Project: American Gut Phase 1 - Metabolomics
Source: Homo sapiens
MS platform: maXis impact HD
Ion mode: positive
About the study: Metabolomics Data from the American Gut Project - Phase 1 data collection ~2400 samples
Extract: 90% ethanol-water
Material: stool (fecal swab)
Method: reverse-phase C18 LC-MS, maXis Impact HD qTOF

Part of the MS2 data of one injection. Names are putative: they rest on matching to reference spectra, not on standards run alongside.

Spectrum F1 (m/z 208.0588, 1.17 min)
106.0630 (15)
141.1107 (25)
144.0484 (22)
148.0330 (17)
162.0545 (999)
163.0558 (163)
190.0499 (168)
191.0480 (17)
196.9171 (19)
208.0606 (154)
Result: C10H10NO4+; most likely C10H9NO4 as [M+H]+. No structure assigned. (p = 0.97).
Candidates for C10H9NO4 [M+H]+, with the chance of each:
- 2-(6-hydroxy-2-oxo-1,3-dihydroindol-3-yl)acetic acid, O=C(O)CC1C(=O)Nc2cc(O)ccc21 (0.08)
- 2-(7-hydroxy-2-oxo-1,3-dihydroindol-3-yl)acetic acid, O=C(O)CC1C(=O)Nc2c(O)cccc21 (0.07)
- 2-(5-hydroxy-2-oxo-1,3-dihydroindol-3-yl)acetic acid, O=C(O)CC1C(=O)Nc2ccc(O)cc21 (in silico) (0.05)
- none of these (0.80)
Peak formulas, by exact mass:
- 208.0606 = precursor
- 190.0499 = C10H8NO3+ (H2O lost)
- 162.0545 = C9H8NO2+ (CH2O2 lost)

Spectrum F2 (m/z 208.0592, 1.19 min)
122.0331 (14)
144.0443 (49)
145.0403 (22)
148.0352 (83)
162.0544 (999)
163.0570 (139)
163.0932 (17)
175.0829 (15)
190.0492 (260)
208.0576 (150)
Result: C10H10NO4+; most likely C10H9NO4 as [M+H]+. No structure assigned. (p = 0.98).
Candidates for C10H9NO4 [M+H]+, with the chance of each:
- 2-(6-hydroxy-2-oxo-1,3-dihydroindol-3-yl)acetic acid, O=C(O)CC1C(=O)Nc2cc(O)ccc21 (0.08)
- 2-(7-hydroxy-2-oxo-1,3-dihydroindol-3-yl)acetic acid, O=C(O)CC1C(=O)Nc2c(O)cccc21 (0.07)
- 2-(5-hydroxy-2-oxo-1,3-dihydroindol-3-yl)acetic acid, O=C(O)CC1C(=O)Nc2ccc(O)cc21 (in silico) (0.05)
- none of these (0.80)
Peak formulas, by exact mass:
- 208.0576 = precursor
- 190.0492 = C10H8NO3+ (H2O lost)
- 162.0544 = C9H8NO2+ (CH2O2 lost)
- 144.0443 = C9H6NO+ (CH2O2 + H2O lost)

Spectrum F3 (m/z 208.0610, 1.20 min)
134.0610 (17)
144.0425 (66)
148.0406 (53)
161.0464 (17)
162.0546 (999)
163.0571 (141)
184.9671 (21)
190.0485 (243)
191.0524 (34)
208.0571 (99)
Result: C10H10NO4+; most likely C10H9NO4 as [M+H]+. No structure assigned. (p = 0.98).
Candidates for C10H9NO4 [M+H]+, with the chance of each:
- 2-(6-hydroxy-2-oxo-1,3-dihydroindol-3-yl)acetic acid, O=C(O)CC1C(=O)Nc2cc(O)ccc21 (0.08)
- 2-(7-hydroxy-2-oxo-1,3-dihydroindol-3-yl)acetic acid, O=C(O)CC1C(=O)Nc2c(O)cccc21 (0.07)
- 2-(5-hydroxy-2-oxo-1,3-dihydroindol-3-yl)acetic acid, O=C(O)CC1C(=O)Nc2ccc(O)cc21 (in silico) (0.05)
- none of these (0.80)
Peak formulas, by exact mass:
- 190.0485 = C10H8NO3+ (H2O lost)
- 162.0546 = C9H8NO2+ (CH2O2 lost)

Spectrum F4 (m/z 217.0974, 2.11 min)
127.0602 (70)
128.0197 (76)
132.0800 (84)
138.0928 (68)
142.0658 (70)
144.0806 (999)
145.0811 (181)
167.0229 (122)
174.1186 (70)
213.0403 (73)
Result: C12H13N2O2+; most likely C12H12N2O2 as [M+H]+. No structure assigned. (p = 0.91).
Peak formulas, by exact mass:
- 144.0806 = C10H10N+ (C2H3NO2 lost)
- 142.0658 = C10H8N+ (C2H5NO2 lost)
- 132.0800 = C9H10N+ (C3H3NO2 lost)

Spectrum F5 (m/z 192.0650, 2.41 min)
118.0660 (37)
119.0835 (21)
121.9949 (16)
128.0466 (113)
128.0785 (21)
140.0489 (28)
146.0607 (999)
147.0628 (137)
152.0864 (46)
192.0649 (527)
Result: C10H10NO3+; most likely C10H9NO3 as [M+H]+. No structure assigned. (p = 0.98).
Candidates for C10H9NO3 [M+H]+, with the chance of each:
- (2-oxo-2,3-dihydro-1H-indol-3-yl)acetic acid, O=C(O)CC1C(O)=Nc2ccccc21 (0.22)
- 3-oxo-2,4-dihydro-1H-quinoline-2-carboxylic acid, O=C(O)C1Nc2ccccc2CC1=O (0.06)
- 2-oxo-1,2,3,4-tetrahydroquinoline-4-carboxylic acid, O=C(O)C1CC(O)=Nc2ccccc21 (0.03)
- 5-hydroxyindole-3-acetic acid, O=C(O)Cc1c[nH]c2ccc(O)cc12 (0.03)
- none of these (0.66)
Peak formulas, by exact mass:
- 192.0649 = precursor
- 146.0607 = C9H8NO+ (CH2O2 lost)

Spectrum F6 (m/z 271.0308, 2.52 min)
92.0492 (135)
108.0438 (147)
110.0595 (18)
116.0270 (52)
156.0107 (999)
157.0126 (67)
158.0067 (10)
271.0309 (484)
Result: C9H10N4O2S2, seen as [M+H]+. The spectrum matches sulfamethizole, Cc1nnc(NS(=O)(=O)c2ccc(N)cc2)s1 (MSI level 2). (Benzenoids > Benzene and substituted derivatives).
Peak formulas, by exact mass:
- 271.0309 = precursor
- 156.0107 = C6H6NO2S+ from *S(=O)(=O)c1ccc(N)cc1
- 116.0270 = C3H6N3S+
- 108.0438 = C6H6NO+
- 92.0492 = C6H6N+ from *c1ccc(N)cc1

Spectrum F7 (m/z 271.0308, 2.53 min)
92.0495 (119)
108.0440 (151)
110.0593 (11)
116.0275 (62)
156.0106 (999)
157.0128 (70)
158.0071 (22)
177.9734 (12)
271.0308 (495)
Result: sulfamethizole, C9H10N4O2S2, [M+H]+, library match (level 2). SMILES Cc1nnc(NS(=O)(=O)c2ccc(N)cc2)s1 A positional isomer or stereoisomer could give the same spectrum. Compound class: Benzenoids / Benzene and substituted derivatives.
Peak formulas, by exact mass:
- 271.0308 = precursor
- 156.0106 = C6H6NO2S+ from *S(=O)(=O)c1ccc(N)cc1
- 116.0275 = C3H6N3S+
- 108.0440 = C6H6NO+
- 92.0495 = C6H6N+ from *c1ccc(N)cc1

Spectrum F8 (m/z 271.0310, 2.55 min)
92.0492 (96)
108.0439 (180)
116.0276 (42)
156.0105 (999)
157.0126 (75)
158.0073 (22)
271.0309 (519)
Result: C9H10N4O2S2, seen as [M+H]+. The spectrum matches sulfamethizole, Cc1nnc(NS(=O)(=O)c2ccc(N)cc2)s1 (MSI level 2). Class: Benzene and substituted derivatives.
Peak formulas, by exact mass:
- 271.0309 = precursor
- 156.0105 = C6H6NO2S+ from *S(=O)(=O)c1ccc(N)cc1
- 116.0276 = C3H6N3S+
- 108.0439 = C6H6NO+
- 92.0492 = C6H6N+ from *c1ccc(N)cc1

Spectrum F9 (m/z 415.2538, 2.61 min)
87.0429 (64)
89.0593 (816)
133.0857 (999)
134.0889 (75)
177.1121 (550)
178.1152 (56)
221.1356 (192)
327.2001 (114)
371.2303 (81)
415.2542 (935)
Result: Level 2: Nonaethylene glycol | C18H38O10 | [M+H]+ | C(COCCOCCO)OCCOCCOCCOCCOCCOCCO. Compound class: Organic oxygen compounds / Organooxygen compounds.
Peak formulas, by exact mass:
- 415.2542 = precursor
- 327.2001 = C14H31O8+ from *OCCOCCOCCOCCOCCOCCOCCO
- 177.1121 = C8H17O4+ from *CCOCCOCCOCCO
- 133.0857 = C6H13O3+ from *CCOCCOCCO
- 89.0593 = C4H9O2+ from *CCOCCO
- 87.0429 = C4H7O2+

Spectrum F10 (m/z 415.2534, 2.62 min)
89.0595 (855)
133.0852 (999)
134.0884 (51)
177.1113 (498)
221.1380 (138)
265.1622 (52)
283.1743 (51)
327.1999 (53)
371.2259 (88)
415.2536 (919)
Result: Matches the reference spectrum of Nonaethylene glycol. Formula C18H38O10, ion [M+H]+, structure C(COCCOCCO)OCCOCCOCCOCCOCCOCCO. (Organooxygen compounds).
Peak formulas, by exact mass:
- 415.2536 = precursor
- 371.2259 = C16H35O9+ (C2H4O lost)
- 327.1999 = C14H31O8+ from *OCCOCCOCCOCCOCCOCCOCCO
- 283.1743 = C12H27O7+ from *OCCOCCOCCOCCOCCOCCO
- 265.1622 = C12H25O6+ from *CCOCCOCCOCCOCCOCCO
- 221.1380 = C10H21O5+ from *CCOCCOCCOCCOCCO
- 177.1113 = C8H17O4+ from *CCOCCOCCOCCO
- 133.0852 = C6H13O3+ from *CCOCCOCCO
- 89.0595 = C4H9O2+ from *CCOCCO

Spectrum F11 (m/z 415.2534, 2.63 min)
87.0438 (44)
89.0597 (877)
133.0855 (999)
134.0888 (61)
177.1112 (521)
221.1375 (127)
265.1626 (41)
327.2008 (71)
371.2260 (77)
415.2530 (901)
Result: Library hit: Nonaethylene glycol; C18H38O10; [M+H]+; OCCOCCOCCOCCOCCOCCOCCOCCOCCO. (Organic oxygen compounds / Organooxygen compounds).
Peak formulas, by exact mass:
- 415.2530 = precursor
- 371.2260 = C16H35O9+ (C2H4O lost)
- 327.2008 = C14H31O8+ from *OCCOCCOCCOCCOCCOCCOCCO
- 265.1626 = C12H25O6+ from *CCOCCOCCOCCOCCOCCO
- 221.1375 = C10H21O5+ from *CCOCCOCCOCCOCCO
- 177.1112 = C8H17O4+ from *CCOCCOCCOCCO
- 133.0855 = C6H13O3+ from *CCOCCOCCO
- 89.0597 = C4H9O2+ from *CCOCCO
- 87.0438 = C4H7O2+

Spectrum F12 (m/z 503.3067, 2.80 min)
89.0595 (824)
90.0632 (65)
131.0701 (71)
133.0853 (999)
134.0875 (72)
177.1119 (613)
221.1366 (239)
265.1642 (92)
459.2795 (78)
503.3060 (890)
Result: [M+H]+ of undecaethylene glycol (C22H46O12); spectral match. OCCOCCOCCOCCOCCOCCOCCOCCOCCOCCOCCO. Compound class: Organooxygen compounds.
Peak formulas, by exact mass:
- 503.3060 = precursor
- 265.1642 = C12H25O6+ from *CCOCCOCCOCCOCCOCCO
- 221.1366 = C10H21O5+ from *CCOCCOCCOCCOCCO
- 177.1119 = C8H17O4+ from *CCOCCOCCOCCO
- 133.0853 = C6H13O3+ from *CCOCCOCCO
- 131.0701 = C6H11O3+
- 89.0595 = C4H9O2+ from *CCOCCO

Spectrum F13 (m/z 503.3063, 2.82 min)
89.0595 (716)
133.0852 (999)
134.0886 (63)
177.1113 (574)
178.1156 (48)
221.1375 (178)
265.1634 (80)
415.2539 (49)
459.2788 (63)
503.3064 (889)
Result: Neutral formula C22H46O12 ([M+H]+); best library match undecaethylene glycol, SMILES OCCOCCOCCOCCOCCOCCOCCOCCOCCOCCOCCO. (Organooxygen compounds).
Peak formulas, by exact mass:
- 503.3064 = precursor
- 265.1634 = C12H25O6+ from *CCOCCOCCOCCOCCOCCO
- 221.1375 = C10H21O5+ from *CCOCCOCCOCCOCCO
- 177.1113 = C8H17O4+ from *CCOCCOCCOCCO
- 133.0852 = C6H13O3+ from *CCOCCOCCO
- 89.0595 = C4H9O2+ from *CCOCCO

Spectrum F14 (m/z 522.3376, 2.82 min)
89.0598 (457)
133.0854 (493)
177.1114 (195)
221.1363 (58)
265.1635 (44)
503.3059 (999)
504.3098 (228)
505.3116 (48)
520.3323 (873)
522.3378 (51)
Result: No confident match or formula.

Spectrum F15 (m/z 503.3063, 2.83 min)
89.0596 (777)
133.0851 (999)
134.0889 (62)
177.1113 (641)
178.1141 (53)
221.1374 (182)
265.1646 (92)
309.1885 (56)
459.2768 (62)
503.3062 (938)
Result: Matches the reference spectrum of undecaethylene glycol. Formula C22H46O12, ion [M+H]+, structure OCCOCCOCCOCCOCCOCCOCCOCCOCCOCCOCCO. Compound class: Organic oxygen compounds / Organooxygen compounds. May be an in-source fragment of F14.
Peak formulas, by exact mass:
- 503.3062 = precursor
- 265.1646 = C12H25O6+ from *CCOCCOCCOCCOCCOCCO
- 221.1374 = C10H21O5+ from *CCOCCOCCOCCOCCO
- 177.1113 = C8H17O4+ from *CCOCCOCCOCCO
- 133.0851 = C6H13O3+ from *CCOCCOCCO
- 89.0596 = C4H9O2+ from *CCOCCO

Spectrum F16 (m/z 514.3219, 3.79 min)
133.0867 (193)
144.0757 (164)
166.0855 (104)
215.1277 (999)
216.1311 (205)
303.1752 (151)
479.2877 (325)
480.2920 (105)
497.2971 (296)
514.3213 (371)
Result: C23H48NO11+; most likely C23H44O11 as [M+NH4]+. No structure assigned. (p = 0.91).
Candidates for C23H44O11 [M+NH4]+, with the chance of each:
- O=C(O)CCCCCCCC(=O)OCCOCCOCCOCCOCCOCCOCCO (in silico) (0.20)
- none of these (0.80)
Peak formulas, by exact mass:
- 514.3213 = precursor
- 497.2971 = C23H45O11+ (NH3 lost)
- 479.2877 = C23H43O10+ (H2O + NH3 lost)
- 215.1277 = C11H19O4+
- 166.0855 = C9H12NO2+
- 133.0867 = C6H13O3+

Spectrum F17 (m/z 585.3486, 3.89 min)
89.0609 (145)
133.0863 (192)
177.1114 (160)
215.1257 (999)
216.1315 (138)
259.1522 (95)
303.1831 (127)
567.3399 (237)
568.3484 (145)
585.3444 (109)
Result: C27H53O13+; most likely C27H52O13 as [M+H]+. No structure assigned. (p = 0.91).
Candidates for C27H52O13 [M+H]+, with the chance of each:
- O=C(O)CCCCCCCC(=O)OCCOCCOCCOCCOCCOCCOCCOCCOCCO (in silico) (0.17)
- O=C(CCCCCCCC(=O)OCCOCCOCCOCCOCCO)OCCOCCOCCOCCO (in silico) (0.04)
- none of these (0.79)
Peak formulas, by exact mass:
- 585.3444 = precursor
- 567.3399 = C27H51O12+ (H2O lost)
- 259.1522 = C13H23O5+
- 215.1257 = C11H19O4+
- 177.1114 = C8H17O4+
- 133.0863 = C6H13O3+

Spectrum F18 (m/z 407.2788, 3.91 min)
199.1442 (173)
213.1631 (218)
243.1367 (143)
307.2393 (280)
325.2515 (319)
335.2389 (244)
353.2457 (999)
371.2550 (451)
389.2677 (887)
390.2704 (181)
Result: Tentative: 3-alpha-7-beta-12-keto (C24H38O5, [M+H]+), C1(O)CC2CC(O)CCC2(C)C2CC(=O)C3(C)C(C(C)CCC(=O)O)CCC3C12, or a close isomer. (Steroids and steroid derivatives).
Peak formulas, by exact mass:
- 389.2677 = C24H37O4+ (H2O lost)
- 371.2550 = C24H35O3+ (2 H2O lost)
- 353.2457 = C24H33O2+ (3 H2O lost)
- 335.2389 = C24H31O+ (H8O4 lost)
- 325.2515 = C23H33O+ (CH6O4 lost)
- 307.2393 = C23H31+
- 213.1631 = C16H21+

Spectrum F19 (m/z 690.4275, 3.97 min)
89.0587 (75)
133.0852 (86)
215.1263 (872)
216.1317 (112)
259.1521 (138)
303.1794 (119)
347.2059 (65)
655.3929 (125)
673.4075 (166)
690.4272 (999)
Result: C31H64NO15+; most likely C31H60O15 as [M+NH4]+. No structure assigned. (p = 0.92).
Candidates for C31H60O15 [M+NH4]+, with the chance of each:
- O=C(O)CCCCCCCC(=O)OCCOCCOCCOCCOCCOCCOCCOCCOCCOCCOCCO (in silico) (0.19)
- none of these (0.81)
Peak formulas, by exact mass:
- 690.4272 = precursor
- 655.3929 = C31H59O14+ (H2O + NH3 lost)
- 347.2059 = C17H31O7+
- 303.1794 = C15H27O6+
- 259.1521 = C13H23O5+
- 215.1263 = C11H19O4+
- 133.0852 = C6H13O3+
- 89.0587 = C4H9O2+

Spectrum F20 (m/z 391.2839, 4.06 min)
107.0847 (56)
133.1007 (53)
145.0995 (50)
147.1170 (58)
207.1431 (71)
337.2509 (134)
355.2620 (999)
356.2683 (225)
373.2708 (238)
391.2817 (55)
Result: Composition C24H39O4+; not identified further. Class: Steroids and steroid derivatives. May be an in-source fragment. (p = 1.00).
Peak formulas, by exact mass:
- 391.2817 = precursor
- 373.2708 = C24H37O3+ (H2O lost)
- 355.2620 = C24H35O2+ (2 H2O lost)
- 337.2509 = C24H33O+ (3 H2O lost)
- 147.1170 = C11H15+
- 133.1007 = C10H13+
- 107.0847 = C8H11+

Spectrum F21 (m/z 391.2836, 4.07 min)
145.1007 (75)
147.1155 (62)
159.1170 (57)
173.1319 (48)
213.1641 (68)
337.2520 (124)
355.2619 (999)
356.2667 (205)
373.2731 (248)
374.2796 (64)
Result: Composition C24H39O4+; not identified further. Class: Steroids and steroid derivatives. May be an in-source fragment. (p = 1.00).
Peak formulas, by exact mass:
- 373.2731 = C24H37O3+ (H2O lost)
- 355.2619 = C24H35O2+ (2 H2O lost)
- 337.2520 = C24H33O+ (3 H2O lost)
- 213.1641 = C16H21+
- 173.1319 = C13H17+
- 159.1170 = C12H15+
- 147.1155 = C11H15+
- 145.1007 = C11H13+

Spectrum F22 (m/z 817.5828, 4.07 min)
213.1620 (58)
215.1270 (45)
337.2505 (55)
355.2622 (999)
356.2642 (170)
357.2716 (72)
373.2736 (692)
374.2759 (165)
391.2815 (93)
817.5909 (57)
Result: Composition C48H81O10+; not identified further. Class: Steroids and steroid derivatives. (p = 1.00).
Candidates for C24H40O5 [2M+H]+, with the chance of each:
- cholic acid, CC(CCC(=O)O)C1CCC2C3C(O)CC4CC(O)CCC4(C)C3CC(O)C12C (0.30)
- none of these (0.70)
Peak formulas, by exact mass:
- 391.2815 = C24H39O4+
- 373.2736 = C24H37O3+
- 355.2622 = C24H35O2+
- 337.2505 = C24H33O+
- 215.1270 = C11H19O4+
- 213.1620 = C16H21+

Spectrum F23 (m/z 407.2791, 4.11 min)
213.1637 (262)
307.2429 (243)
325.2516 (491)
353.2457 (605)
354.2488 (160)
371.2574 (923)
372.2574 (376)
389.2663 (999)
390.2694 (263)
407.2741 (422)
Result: [M+H]+ of C24H38O5. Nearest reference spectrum 3-alpha-7-beta-12-keto, CC(CCC(=O)O)C1CCC2C3C(O)CC4CC(O)CCC4(C)C3CC(=O)C12C; the fit is partial, so an isomer is as likely. Class: Steroids and steroid derivatives.
Peak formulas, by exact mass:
- 407.2741 = precursor
- 389.2663 = C24H37O4+ (H2O lost)
- 371.2574 = C24H35O3+ (2 H2O lost)
- 353.2457 = C24H33O2+ (3 H2O lost)
- 325.2516 = C23H33O+ (CH6O4 lost)
- 307.2429 = C23H31+
- 213.1637 = C16H21+

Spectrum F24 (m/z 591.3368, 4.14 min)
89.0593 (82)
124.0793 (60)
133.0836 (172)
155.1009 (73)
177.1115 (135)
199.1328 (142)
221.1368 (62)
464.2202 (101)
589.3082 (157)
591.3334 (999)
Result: Unassigned.

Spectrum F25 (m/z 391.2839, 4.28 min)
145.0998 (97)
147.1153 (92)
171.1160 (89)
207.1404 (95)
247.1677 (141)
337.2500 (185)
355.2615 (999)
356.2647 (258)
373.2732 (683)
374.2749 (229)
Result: C24H40O5, [M+H-H2O]+: cholic acid or an isomer (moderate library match). CC(CCC(=O)O)C1CCC2C3C(O)CC4CC(O)CCC4(C)C3CC(O)C12C. Belongs to Lipids and lipid-like molecules > Steroids and steroid derivatives.
Peak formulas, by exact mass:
- 373.2732 = C24H37O3+ (H2O lost)
- 355.2615 = C24H35O2+ (2 H2O lost)
- 337.2500 = C24H33O+ (3 H2O lost)
- 247.1677 = C16H23O2+
- 171.1160 = C13H15+
- 147.1153 = C11H15+
- 145.0998 = C11H13+

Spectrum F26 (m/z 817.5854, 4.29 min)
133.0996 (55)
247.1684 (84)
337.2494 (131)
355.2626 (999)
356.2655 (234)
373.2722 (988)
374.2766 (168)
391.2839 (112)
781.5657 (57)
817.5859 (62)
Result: Composition C48H81O10+; not identified further. Class: Steroids and steroid derivatives. (p = 1.00).
Candidates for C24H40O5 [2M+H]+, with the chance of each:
- cholic acid, CC(CCC(=O)O)C1CCC2C3C(O)CC4CC(O)CCC4(C)C3CC(O)C12C (0.30)
- none of these (0.70)
Peak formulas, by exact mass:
- 817.5859 = precursor
- 781.5657 = C48H77O8+ (2 H2O lost)
- 391.2839 = C24H39O4+
- 373.2722 = C24H37O3+
- 355.2626 = C24H35O2+
- 337.2494 = C24H33O+
- 247.1684 = C16H23O2+

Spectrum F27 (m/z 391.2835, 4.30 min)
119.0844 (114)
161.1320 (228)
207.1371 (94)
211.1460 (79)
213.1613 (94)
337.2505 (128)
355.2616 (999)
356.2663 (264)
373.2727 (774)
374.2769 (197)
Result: Composition C24H39O4+; not identified further. Class: Steroids and steroid derivatives. (p = 1.00).
Peak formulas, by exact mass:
- 373.2727 = C24H37O3+ (H2O lost)
- 355.2616 = C24H35O2+ (2 H2O lost)
- 337.2505 = C24H33O+ (3 H2O lost)
- 207.1371 = C13H19O2+
- 161.1320 = C12H17+
- 119.0844 = C9H11+

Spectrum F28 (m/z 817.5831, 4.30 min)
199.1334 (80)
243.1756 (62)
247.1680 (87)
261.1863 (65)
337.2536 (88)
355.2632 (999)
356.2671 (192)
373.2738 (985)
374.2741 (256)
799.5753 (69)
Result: Composition C48H81O10+; not identified further. Class: Steroids and steroid derivatives. (p = 1.00).
Candidates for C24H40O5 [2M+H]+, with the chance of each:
- cholic acid, CC(CCC(=O)O)C1CCC2C3C(O)CC4CC(O)CCC4(C)C3CC(O)C12C (0.30)
- none of these (0.70)
Peak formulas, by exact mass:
- 799.5753 = C48H79O9+ (H2O lost)
- 373.2738 = C24H37O3+
- 355.2632 = C24H35O2+
- 337.2536 = C24H33O+
- 261.1863 = C17H25O2+
- 247.1680 = C16H23O2+
- 243.1756 = C17H23O+
- 199.1334 = C11H19O3+

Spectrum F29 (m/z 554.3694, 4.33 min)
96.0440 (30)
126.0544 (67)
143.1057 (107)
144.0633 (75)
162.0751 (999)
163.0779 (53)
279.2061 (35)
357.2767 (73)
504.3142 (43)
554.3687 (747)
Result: C30H52NO8+; most likely C30H51NO8 as [M+H]+. No structure assigned. Class: Steroids and steroid derivatives. (p = 0.91).
Candidates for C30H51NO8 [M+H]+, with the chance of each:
- CC(CCC(=O)O)C1CCC2C3C(OC4OC(CO)C(O)C(O)C4N)CC4CC(O)CCC4(C)C3CCC12C (in silico) (0.17)
- CC(CCC(=O)O)C1CCC2C3C(O)CC4CC(OC5OC(CO)C(O)C(O)C5N)CCC4(C)C3CCC12C (in silico) (0.03)
- none of these (0.80)
Peak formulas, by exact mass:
- 554.3687 = precursor
- 357.2767 = C24H37O2+
- 162.0751 = C6H12NO4+
- 143.1057 = C8H15O2+
- 126.0544 = C6H8NO2+

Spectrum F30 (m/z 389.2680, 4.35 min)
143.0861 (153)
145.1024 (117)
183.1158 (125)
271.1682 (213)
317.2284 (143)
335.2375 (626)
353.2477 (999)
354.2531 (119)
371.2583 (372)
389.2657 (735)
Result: Composition C24H37O4+; not identified further. Class: Steroids and steroid derivatives. (p = 1.00).
Peak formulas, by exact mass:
- 389.2657 = precursor
- 371.2583 = C24H35O3+ (H2O lost)
- 353.2477 = C24H33O2+ (2 H2O lost)
- 335.2375 = C24H31O+ (3 H2O lost)
- 271.1682 = C18H23O2+
- 183.1158 = C14H15+
- 143.0861 = C11H11+
